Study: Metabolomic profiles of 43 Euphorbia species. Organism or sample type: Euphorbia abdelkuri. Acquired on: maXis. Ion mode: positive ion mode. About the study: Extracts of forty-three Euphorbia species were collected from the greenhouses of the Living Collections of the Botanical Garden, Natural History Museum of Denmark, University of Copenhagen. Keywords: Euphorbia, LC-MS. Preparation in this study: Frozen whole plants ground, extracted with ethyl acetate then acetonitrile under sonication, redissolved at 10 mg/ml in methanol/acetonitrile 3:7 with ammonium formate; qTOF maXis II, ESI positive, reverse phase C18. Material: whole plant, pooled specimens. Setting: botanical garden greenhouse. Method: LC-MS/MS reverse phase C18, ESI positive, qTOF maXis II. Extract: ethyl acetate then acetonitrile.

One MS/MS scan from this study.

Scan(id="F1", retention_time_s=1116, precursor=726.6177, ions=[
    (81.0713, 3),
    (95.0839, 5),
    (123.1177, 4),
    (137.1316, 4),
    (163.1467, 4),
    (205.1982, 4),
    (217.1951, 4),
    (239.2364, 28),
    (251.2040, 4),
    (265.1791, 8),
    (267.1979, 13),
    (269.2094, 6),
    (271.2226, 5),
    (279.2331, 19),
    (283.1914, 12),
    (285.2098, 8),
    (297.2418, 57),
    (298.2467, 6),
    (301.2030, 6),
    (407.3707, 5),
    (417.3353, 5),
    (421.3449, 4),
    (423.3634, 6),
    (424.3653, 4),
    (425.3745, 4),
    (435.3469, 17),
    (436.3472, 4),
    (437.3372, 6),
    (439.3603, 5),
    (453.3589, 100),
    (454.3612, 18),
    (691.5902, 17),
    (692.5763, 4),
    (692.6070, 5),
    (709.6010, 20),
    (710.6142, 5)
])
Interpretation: No confident match or formula.
